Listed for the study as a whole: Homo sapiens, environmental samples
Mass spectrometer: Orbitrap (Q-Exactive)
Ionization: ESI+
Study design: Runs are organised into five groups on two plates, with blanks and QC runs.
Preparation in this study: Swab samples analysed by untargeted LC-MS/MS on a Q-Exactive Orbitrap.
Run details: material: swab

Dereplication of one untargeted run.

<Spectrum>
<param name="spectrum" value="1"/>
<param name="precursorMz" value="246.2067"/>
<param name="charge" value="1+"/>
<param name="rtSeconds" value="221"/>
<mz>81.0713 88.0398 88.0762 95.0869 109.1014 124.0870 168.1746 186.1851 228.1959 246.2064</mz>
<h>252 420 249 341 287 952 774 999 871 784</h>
<annotation>"" "C3H6NO2+" "C4H10NO+" "" "C8H13+" "" "C11H22N+ loss of C2H6O3" "C11H24NO+ loss of C2H4O2" "C13H26NO2+ loss of H2O" "C13H28NO3+ precursor"</annotation>
</Spectrum>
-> C13H28NO3+; most likely C13H27NO3 as [M+H]+. No structure assigned.

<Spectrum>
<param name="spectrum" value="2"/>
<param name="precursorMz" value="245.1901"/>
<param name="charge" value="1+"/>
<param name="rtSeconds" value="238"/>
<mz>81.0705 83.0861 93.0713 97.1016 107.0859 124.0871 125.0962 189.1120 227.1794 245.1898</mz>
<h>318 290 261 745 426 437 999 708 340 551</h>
<annotation>"C6H9+" "C6H11+" "" "C7H13+" "C8H11+" "" "C8H13O+" "" "C17H23+ loss of H2O" "C17H25O+ precursor"</annotation>
</Spectrum>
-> Composition C17H25O+; not identified further.

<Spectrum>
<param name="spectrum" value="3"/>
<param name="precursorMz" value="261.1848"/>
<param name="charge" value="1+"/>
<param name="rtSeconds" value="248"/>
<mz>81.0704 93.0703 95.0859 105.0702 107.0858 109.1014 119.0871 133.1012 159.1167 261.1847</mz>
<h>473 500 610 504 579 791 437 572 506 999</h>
<annotation>"C6H9+" "C7H9+" "C7H11+" "C8H9+" "C8H11+" "C8H13+" "" "C10H13+" "C12H15+" "C17H25O2+ precursor"</annotation>
</Spectrum>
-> Composition C17H25O2+; not identified further.

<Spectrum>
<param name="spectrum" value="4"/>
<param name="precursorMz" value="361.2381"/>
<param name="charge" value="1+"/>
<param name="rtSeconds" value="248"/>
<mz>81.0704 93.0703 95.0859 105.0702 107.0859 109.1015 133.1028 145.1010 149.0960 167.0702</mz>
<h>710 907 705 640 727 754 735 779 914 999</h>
<annotation>"C6H9+" "C7H9+" "C7H11+" "C8H9+" "C8H11+" "C8H13+" "" "C11H13+" "C10H13O+" "C9H11O3+"</annotation>
</Spectrum>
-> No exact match. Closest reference: Norethandrolone, CCC1(O)CCC2C3CCC4=CC(=O)CCC4C3CCC21C ([M+H]+ 303.2319), shifted by +58.0055 (+C2H2O2). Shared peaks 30, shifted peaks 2. Formula C22H32O4, [M+H]+. The formula is firmer than the structure.

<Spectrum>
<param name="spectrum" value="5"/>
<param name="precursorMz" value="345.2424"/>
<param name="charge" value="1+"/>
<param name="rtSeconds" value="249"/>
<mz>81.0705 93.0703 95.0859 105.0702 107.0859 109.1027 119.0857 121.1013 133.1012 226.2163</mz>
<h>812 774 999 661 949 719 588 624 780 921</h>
<annotation>"C6H9+" "C7H9+" "C7H11+" "C8H9+" "C8H11+" "" "C9H11+" "C9H13+" "C10H13+" ""</annotation>
</Spectrum>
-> Composition C22H33O3+; not identified further.

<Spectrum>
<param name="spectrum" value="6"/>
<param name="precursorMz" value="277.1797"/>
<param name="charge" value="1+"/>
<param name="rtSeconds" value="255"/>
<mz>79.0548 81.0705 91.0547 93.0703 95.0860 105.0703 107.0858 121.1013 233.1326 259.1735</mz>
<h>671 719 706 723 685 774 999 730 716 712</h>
<annotation>"C6H7+" "C6H9+" "C7H7+" "C7H9+" "C7H11+" "C8H9+" "C8H11+" "C9H13+" "" ""</annotation>
</Spectrum>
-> Level 3: related to the [M+H]+ ion of 8-[3-oxo-2-[(E)-pent-2-enyl]cyclopenten-1-yl]octanoic acid, CCC=CCC1=C(CCCCCCCC(=O)O)CCC1=O, with -CH4 (-16.0313 Da). (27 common, 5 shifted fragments) Likely C17H24O3, observed as [M+H]+. The formula is firmer than the structure.

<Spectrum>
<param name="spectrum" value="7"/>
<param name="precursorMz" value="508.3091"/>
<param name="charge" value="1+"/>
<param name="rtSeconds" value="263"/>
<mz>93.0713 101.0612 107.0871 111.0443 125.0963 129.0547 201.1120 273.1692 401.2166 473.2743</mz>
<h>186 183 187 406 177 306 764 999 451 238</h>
<annotation>"" "" "" "C6H7O2+" "C8H13O+" "C6H9O3+" "C10H17O4+" "C14H25O5+" "" "C24H41O9+ loss of H2O + NH3"</annotation>
</Spectrum>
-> C24H46NO10+; most likely C24H42O10 as [M+NH4]+. No structure assigned.
Structure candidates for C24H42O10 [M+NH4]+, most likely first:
O=C(CCCCC(=O)OCCCCOC(=O)CCCCC(=O)OCCCCO)OCCCCO, p=40%
not listed, p=60%

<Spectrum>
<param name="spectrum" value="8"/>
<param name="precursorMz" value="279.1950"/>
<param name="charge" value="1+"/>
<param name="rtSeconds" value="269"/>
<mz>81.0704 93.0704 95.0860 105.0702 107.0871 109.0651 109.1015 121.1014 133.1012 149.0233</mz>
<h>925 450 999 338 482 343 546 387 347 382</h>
<annotation>"C6H9+" "C7H9+" "C7H11+" "C8H9+" "" "C7H9O+" "C8H13+" "C9H13+" "C10H13+" ""</annotation>
</Spectrum>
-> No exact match. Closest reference: 1-methyl-4-(6-methylhept-5-en-2-yl)-2,3-dioxabicyclo[2.2.2]oct-5-ene, CC(C)=CCCC(C)C12C=CC(C)(CC1)OO2 ([M+H]+ 237.1849), shifted by +42.0106 (+C2H2O). (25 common, 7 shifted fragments) Formula C17H26O3, [M+H]+. The link is tentative.

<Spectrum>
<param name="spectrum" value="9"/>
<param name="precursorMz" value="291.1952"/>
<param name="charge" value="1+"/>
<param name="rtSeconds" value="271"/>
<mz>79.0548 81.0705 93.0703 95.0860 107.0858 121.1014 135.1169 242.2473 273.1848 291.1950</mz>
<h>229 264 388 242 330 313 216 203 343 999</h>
<annotation>"C6H7+" "C6H9+" "C7H9+" "C7H11+" "C8H11+" "C9H13+" "C10H15+" "" "C18H25O2+ loss of H2O" "C18H27O3+ precursor"</annotation>
</Spectrum>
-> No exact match. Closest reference: FA 18:4;O ([M+H-H2O]+ 275.2006), shifted by +15.9949 (+O). 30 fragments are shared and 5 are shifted. That gives C18H27O3+. Treat the relationship as a lead only.

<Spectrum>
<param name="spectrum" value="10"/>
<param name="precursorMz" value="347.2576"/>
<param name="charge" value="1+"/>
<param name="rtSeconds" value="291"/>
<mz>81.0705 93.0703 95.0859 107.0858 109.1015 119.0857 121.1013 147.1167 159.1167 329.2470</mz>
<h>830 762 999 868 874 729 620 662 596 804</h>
<annotation>"C6H9+" "C7H9+" "C7H11+" "C8H11+" "C8H13+" "C9H11+" "C9H13+" "C11H15+" "C12H15+" "C22H33O2+ loss of H2O"</annotation>
</Spectrum>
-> Composition C22H35O3+; not identified further.

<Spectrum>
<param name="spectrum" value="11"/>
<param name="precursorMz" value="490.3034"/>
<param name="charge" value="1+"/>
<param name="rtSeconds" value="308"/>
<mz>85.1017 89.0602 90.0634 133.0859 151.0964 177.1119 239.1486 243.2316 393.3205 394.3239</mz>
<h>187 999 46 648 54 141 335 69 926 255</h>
<annotation>"C6H13+" "C4H9O2+" "" "C6H13O3+" "C6H15O4+" "C8H17O4+" "C10H23O6+" "C15H31O2+" "C21H45O6+ loss of H3NO3S" ""</annotation>
</Spectrum>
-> C21H48NO9S+; most likely C21H44O9S as [M+NH4]+. No structure assigned. Class: Organic sulfuric acids and derivatives.
Structure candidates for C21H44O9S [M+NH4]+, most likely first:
CCCCCCCCCCCOCCOCCOCCOCCOCCOS(=O)(=O)O (in silico), p=19%
not listed, p=81%

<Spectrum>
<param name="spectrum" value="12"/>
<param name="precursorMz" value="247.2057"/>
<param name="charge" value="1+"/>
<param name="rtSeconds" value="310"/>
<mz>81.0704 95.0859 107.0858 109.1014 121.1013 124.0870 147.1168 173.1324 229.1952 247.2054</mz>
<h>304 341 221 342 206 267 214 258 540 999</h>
<annotation>"C6H9+" "C7H11+" "C8H11+" "C8H13+" "C9H13+" "" "C11H15+" "C13H17+ loss of C4H10O" "C17H25+ loss of H2O" "C17H27O+ precursor"</annotation>
</Spectrum>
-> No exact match. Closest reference: FA 18:2 ([M+H-H2O]+ 263.2369), shifted by -16.0313 (-CH4). (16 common, 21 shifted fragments) Ion formula C17H27O+. The link is tentative.

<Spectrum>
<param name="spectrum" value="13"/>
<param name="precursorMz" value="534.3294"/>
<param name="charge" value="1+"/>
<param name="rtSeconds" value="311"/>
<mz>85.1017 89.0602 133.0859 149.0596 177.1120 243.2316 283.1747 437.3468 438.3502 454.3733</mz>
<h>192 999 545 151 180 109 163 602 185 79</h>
<annotation>"C6H13+" "C4H9O2+" "C6H13O3+" "C9H9O2+" "C8H17O4+" "C15H31O2+" "C12H27O7+" "C23H49O7+ loss of H3NO3S" "" ""</annotation>
</Spectrum>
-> C23H52NO10S+; most likely C23H48O10S as [M+NH4]+. No structure assigned. Class: Organic sulfuric acids and derivatives.
Structure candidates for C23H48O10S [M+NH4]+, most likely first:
CCCCCCCCCCCOCCOCCOCCOCCOCCOCCOS(=O)(=O)O (in silico), p=19%
not listed, p=81%

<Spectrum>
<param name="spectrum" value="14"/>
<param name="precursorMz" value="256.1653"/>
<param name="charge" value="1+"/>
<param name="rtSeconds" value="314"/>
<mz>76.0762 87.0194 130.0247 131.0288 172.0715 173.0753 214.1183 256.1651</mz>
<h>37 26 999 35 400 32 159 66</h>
<annotation>"" "" "C3H4N3O3+" "" "C6H10N3O3+ loss of C6H12" "" "C9H16N3O3+ loss of C3H6" "C12H22N3O3+ precursor"</annotation>
</Spectrum>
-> C12H22N3O3+; most likely C12H21N3O3 as [M+H]+. No structure assigned.
Structure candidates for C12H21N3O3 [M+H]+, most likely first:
1,3,5-tri(propan-2-yl)-1,3,5-triazinane-2,4,6-trione, CC(C)n1c(=O)n(C(C)C)c(=O)n(C(C)C)c1=O, p=36%
1,3,5-tripropyl-1,3,5-triazinane-2,4,6-trione, CCCn1c(=O)n(CCC)c(=O)n(CCC)c1=O, p=13%
2,4,6-tri(propan-2-yloxy)-1,3,5-triazine, CC(C)Oc1nc(OC(C)C)nc(OC(C)C)n1, p=5%
CC(C)N=c1on(C(C)C)c(=O)n(C(C)C)c1=O, p=4%
2,4,6-tripropoxy-1,3,5-triazine, CCCOc1nc(OCCC)nc(OCCC)n1, p=4%
not listed, p=38%

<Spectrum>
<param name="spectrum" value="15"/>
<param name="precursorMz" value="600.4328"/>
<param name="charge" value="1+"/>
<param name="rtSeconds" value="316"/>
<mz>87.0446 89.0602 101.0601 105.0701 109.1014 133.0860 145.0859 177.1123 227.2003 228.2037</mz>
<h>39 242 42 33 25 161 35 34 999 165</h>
<annotation>"" "C4H9O2+" "C5H9O2+" "" "" "C6H13O3+" "" "" "C14H27O2+" ""</annotation>
</Spectrum>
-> C29H62NO11+; most likely C29H58O11 as [M+NH4]+. No structure assigned.
Structure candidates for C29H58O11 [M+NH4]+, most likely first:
CCCCCCCCCCCC(=O)OCCOCCOCCOCCOCC(O)COCCOCCOCCO (in silico), p=5%
CCCCCCCCCCCC(=O)OCCOCC(O)COCCOCCOCCOCCOCCOCCO (in silico), p=4%
CCCCCCCCCCCC(=O)OCCOCCOCCOCCOCCOCCOCCOCC(O)CO (in silico), p=3%
CCCCCCCCCCCC(=O)OCCOCCOCCOCC(O)COCCOCCOCCOCCO (in silico), p=3%
not listed, p=85%

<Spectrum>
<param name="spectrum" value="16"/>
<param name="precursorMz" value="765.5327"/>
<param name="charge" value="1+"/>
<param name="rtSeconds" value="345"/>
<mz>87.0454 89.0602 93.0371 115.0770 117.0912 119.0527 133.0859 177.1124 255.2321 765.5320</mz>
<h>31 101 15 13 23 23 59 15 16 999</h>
<annotation>"" "C4H9O2+" "" "" "C6H13O2+" "" "C6H13O3+" "C8H17O4+" "C16H31O2+" "C38H78NaO13+ precursor"</annotation>
</Spectrum>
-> C38H78NaO13+; most likely C38H78O13 as [M+Na]+. No structure assigned. Class: Organooxygen compounds. Another ion of the same compound would help confirm this.
